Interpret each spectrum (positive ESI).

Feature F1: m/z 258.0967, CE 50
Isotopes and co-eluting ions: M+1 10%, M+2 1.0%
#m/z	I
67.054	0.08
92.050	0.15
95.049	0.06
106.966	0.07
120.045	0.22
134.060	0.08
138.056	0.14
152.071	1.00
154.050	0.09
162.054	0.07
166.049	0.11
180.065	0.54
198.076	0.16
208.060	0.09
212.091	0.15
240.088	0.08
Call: Likely formula C11H15NO6 ([M+H]+, ion C11H16NO6+). tR 1.4 min.
Peak formulas, by exact mass: m/z 67.054 C5H7+; m/z 92.050 C6H6N+; m/z 95.049 C6H7O+; m/z 120.045 C7H6NO+; m/z 134.060 C8H8NO+; m/z 138.056 C7H8NO2+; m/z 152.071 C8H10NO2+; m/z 154.050 C7H8NO3+; m/z 162.054 C9H8NO2+ (C2H8O4 lost); m/z 166.049 C8H8NO3+ (C3H8O3 lost); m/z 180.065 C9H10NO3+ (C2H6O3 lost); m/z 198.076 C9H12NO4+ (C2H4O2 lost); m/z 208.060 C10H10NO4+ (CH6O2 lost); m/z 212.091 C10H14NO4+ (CH2O2 lost)
Structure candidates for C11H15NO6 [M+H]+, most likely first: 0.09 COC(=O)CCC(C#N)(CCC(=O)O)C(=O)OC (in silico); 0.05 COC(=O)C(CC(=O)O)C1N=CCCC1C(=O)O; 0.03 COC(=O)C1C(C(=O)O)C2CCC1N2C(=O)OC; 0.83 not listed

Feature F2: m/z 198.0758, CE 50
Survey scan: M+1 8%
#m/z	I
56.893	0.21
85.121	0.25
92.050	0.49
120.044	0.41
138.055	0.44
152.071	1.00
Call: Likely formula C9H11NO4 ([M+H]+, ion C9H12NO4+). tR 1.4 min.
Peak formulas, by exact mass: m/z 92.050 C6H6N+; m/z 120.044 C7H6NO+ (C2H6O3 lost); m/z 138.055 C7H8NO2+ (C2H4O2 lost); m/z 152.071 C8H10NO2+ (CH2O2 lost)

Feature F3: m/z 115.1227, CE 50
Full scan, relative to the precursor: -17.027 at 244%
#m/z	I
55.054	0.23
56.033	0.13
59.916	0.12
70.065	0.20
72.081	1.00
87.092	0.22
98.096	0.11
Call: Likely formula C6H14N2 ([M+H]+, ion C6H15N2+). tR 1.2 min.
Peak formulas, by exact mass: m/z 55.054 C4H7+ (C2H8N2 lost); m/z 70.065 C4H8N+ (C2H7N lost); m/z 72.081 C4H10N+ (C2H5N lost); m/z 87.092 C4H11N2+ (C2H4 lost); m/z 98.096 C6H12N+ (NH3 lost)
Structure candidates for C6H14N2 [M+H]+, most likely first: 0.05 2,4,5-trimethylimidazolidine, CC1NC(C)C(C)N1; 0.04 2-methyl-1,3-diazepane, CC1NCCCCN1; 0.04 N'-ethenylbutane-1,4-diamine, C=CNCCCCN; 0.03 2-(aziridin-1-yl)-2-methylpropan-1-amine, CC(C)(CN)N1CC1; 0.84 not listed

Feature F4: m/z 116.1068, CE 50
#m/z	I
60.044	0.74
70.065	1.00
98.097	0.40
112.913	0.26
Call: Ion formula C6H14NO+; adduct and structure open. tR 1.2 min.
Peak formulas, by exact mass: m/z 60.044 C2H6NO+ (C4H8 lost); m/z 70.065 C4H8N+ (C2H6O lost); m/z 98.097 C6H12N+ (H2O lost)

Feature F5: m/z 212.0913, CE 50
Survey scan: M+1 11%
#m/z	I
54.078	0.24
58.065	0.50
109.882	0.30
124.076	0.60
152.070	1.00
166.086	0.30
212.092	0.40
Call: Ion formula C10H14NO4+; adduct and structure open. tR 1.4 min.
Peak formulas, by exact mass: m/z 58.065 C3H8N+; m/z 124.076 C7H10NO+ (C3H4O3 lost); m/z 152.070 C8H10NO2+ (C2H4O2 lost); m/z 166.086 C9H12NO2+ (CH2O2 lost); m/z 212.092 precursor

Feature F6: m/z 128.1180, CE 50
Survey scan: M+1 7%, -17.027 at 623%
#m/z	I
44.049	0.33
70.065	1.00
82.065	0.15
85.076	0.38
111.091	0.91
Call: Ion formula C6H14N3+; adduct and structure open. tR 1.4 min.
Peak formulas, by exact mass: m/z 44.049 C2H6N+ (C4H8N2 lost); m/z 70.065 C4H8N+ (C2H6N2 lost); m/z 82.065 C5H8N+ (CH6N2 lost); m/z 85.076 C4H9N2+ (C2H5N lost); m/z 111.091 C6H11N2+ (NH3 lost)

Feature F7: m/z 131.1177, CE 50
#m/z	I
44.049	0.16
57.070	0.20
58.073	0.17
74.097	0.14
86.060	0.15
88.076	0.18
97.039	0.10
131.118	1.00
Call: Ion formula C6H15N2O+; adduct and structure open. tR 1.0 min.
Peak formulas, by exact mass: m/z 44.049 C2H6N+ (C4H9NO lost); m/z 57.070 C4H9+ (C2H6N2O lost); m/z 74.097 C4H12N+ (C2H3NO lost); m/z 86.060 C4H8NO+ (C2H7N lost); m/z 88.076 C4H10NO+ (C2H5N lost); m/z 131.118 precursor

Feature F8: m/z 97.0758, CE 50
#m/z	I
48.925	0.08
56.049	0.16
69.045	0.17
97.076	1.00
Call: Ion formula C5H9N2+; adduct and structure open. tR 1.4 min.
Peak formulas, by exact mass: m/z 56.049 C3H6N+ (C2H3N lost); m/z 69.045 C3H5N2+ (C2H4 lost); m/z 97.076 precursor

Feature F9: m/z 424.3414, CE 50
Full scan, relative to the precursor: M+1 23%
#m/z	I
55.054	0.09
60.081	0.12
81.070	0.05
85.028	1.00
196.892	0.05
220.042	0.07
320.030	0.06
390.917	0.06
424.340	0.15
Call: Ion formula C25H46NO4+; adduct and structure open. tR 1.4 min.
Peak formulas, by exact mass: m/z 55.054 C4H7+; m/z 60.081 C3H10N+; m/z 81.070 C6H9+; m/z 85.028 C4H5O2+; m/z 424.340 precursor

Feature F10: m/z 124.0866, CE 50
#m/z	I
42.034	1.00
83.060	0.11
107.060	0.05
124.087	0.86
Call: Likely formula C6H9N3 ([M+H]+, ion C6H10N3+). tR 1.4 min.
Peak formulas, by exact mass: m/z 42.034 C2H4N+ (C4H6N2 lost); m/z 83.060 C4H7N2+ (C2H3N lost); m/z 107.060 C6H7N2+ (NH3 lost); m/z 124.087 precursor
Structure candidates for C6H9N3 [M+H]+, most likely first: 0.06 2,4,6-trimethyl-1,3,5-triazine, Cc1nc(C)nc(C)n1; 0.06 3,3'-Iminobispropanenitrile, N#CCCNCCC#N; 0.03 2,5-dimethylpyrimidin-4-amine, Cc1ncc(C)c(N)n1; 0.85 not listed

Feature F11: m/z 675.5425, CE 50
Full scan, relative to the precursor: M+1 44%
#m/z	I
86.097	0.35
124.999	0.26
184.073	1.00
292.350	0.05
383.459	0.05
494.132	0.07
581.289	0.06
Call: Lipid: SM 32:1;O2 (C37H75N2O6P, [M+H]+). tR 1.0 min.
Peak formulas, by exact mass: m/z 86.097 C5H12N+; m/z 124.999 C2H6O4P+; m/z 184.073 C5H15NO4P+

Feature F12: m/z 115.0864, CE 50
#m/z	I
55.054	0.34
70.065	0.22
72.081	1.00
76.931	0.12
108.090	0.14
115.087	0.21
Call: Likely formula C5H10N2O ([M+H]+, ion C5H11N2O+). tR 1.2 min.
Peak formulas, by exact mass: m/z 55.054 C4H7+ (CH4N2O lost); m/z 70.065 C4H8N+ (CH3NO lost); m/z 72.081 C4H10N+ (HNCO lost); m/z 115.087 precursor
Structure candidates, most likely first: 0.15 2-imino-3-methylbutanamide, CC(C)C(=N)C(N)=O as [M+H]+; 0.08 Hydroxyaminovaline, CC(C)C(N)C(=O)NO as [M+H-H2O]+; 0.77 not listed

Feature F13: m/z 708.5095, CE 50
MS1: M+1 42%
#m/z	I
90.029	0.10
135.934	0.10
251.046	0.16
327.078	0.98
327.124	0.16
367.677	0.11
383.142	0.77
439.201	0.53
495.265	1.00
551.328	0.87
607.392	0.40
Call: Unknown. tR 1.4 min.

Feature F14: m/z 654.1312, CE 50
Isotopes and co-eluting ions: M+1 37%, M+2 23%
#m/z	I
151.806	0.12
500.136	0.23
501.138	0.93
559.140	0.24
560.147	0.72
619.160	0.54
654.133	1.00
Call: Precursor ion composition C29H23ClF2N7O7+; no structure assigned. tR 1.4 min.
Peak formulas, by exact mass: m/z 501.138 C27H19F2N4O4+; m/z 559.140 C27H19F2N7O5+•; m/z 560.147 C27H20F2N7O5+ (C2H3ClO2 lost); m/z 619.160 C29H23F2N7O7+•; m/z 654.133 precursor

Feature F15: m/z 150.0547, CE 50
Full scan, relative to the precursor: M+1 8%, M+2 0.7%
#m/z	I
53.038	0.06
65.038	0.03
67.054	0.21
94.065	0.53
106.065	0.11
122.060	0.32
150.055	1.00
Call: Ion formula C8H8NO2+; adduct and structure open. Class: Pyridines and derivatives. tR 1.1 min.
Peak formulas, by exact mass: m/z 53.038 C4H5+ (C4H3NO2 lost); m/z 65.038 C5H5+ (C3H3NO2 lost); m/z 67.054 C5H7+ (C3HNO2 lost); m/z 94.065 C6H8N+ (C2O2 lost); m/z 106.065 C7H8N+ (CO2 lost); m/z 122.060 C7H8NO+ (CO lost); m/z 150.055 precursor

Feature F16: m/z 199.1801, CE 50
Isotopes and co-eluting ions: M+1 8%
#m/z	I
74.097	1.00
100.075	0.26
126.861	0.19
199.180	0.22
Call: Likely formula C11H22N2O ([M+H]+, ion C11H23N2O+). tR 1.3 min.
Peak formulas, by exact mass: m/z 74.097 C4H12N+; m/z 100.075 C5H10NO+ (C6H13N lost); m/z 199.180 precursor
Structure candidates for C11H22N2O [M+H]+, most likely first: 0.37 3-cyclohexyl-1,1-diethylurea, CCN(CC)C(=O)NC1CCCCC1; 0.63 not listed

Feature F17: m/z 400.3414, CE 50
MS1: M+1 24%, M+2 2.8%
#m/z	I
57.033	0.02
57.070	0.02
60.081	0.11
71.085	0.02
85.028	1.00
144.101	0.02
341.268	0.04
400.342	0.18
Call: Ion formula C23H46NO4+; adduct and structure open. Class: Fatty Acyls. tR 1.4 min.
Peak formulas, by exact mass: m/z 60.081 C3H10N+; m/z 85.028 C4H5O2+; m/z 341.268 C20H37O4+ (C3H9N lost); m/z 400.342 precursor

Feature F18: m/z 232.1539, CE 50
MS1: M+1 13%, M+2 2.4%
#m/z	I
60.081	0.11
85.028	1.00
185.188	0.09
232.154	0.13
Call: Ion formula C11H22NO4+; adduct and structure open. tR 1.1 min.
Peak formulas, by exact mass: m/z 60.081 C3H10N+; m/z 85.028 C4H5O2+; m/z 232.154 precursor

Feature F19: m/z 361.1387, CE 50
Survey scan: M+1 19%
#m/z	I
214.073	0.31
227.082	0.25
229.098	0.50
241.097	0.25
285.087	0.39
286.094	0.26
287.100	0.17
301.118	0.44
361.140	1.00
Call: Ion formula C18H21N2O6+; adduct and structure open. tR 1.4 min.
Peak formulas, by exact mass: m/z 214.073 C12H10N2O2+•; m/z 227.082 C13H11N2O2+; m/z 229.098 C13H13N2O2+; m/z 241.097 C14H13N2O2+; m/z 285.087 C15H13N2O4+ (C3H8O2 lost); m/z 286.094 C15H14N2O4+•; m/z 301.118 C16H17N2O4+ (C2H4O2 lost); m/z 361.140 precursor

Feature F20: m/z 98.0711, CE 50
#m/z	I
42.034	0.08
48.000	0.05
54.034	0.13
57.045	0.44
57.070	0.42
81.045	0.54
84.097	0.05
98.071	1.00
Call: Ion formula C4H8N3+; adduct and structure open. tR 1.2 min.
Peak formulas, by exact mass: m/z 42.034 C2H4N+ (C2H4N2 lost); m/z 54.034 C3H4N+ (CH4N2 lost); m/z 57.045 C2H5N2+ (C2H3N lost); m/z 81.045 C4H5N2+ (NH3 lost); m/z 98.071 precursor

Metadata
Mass spectrometer: Thermo Orbitrap Exploris 240
Run type: pooled QC
Sample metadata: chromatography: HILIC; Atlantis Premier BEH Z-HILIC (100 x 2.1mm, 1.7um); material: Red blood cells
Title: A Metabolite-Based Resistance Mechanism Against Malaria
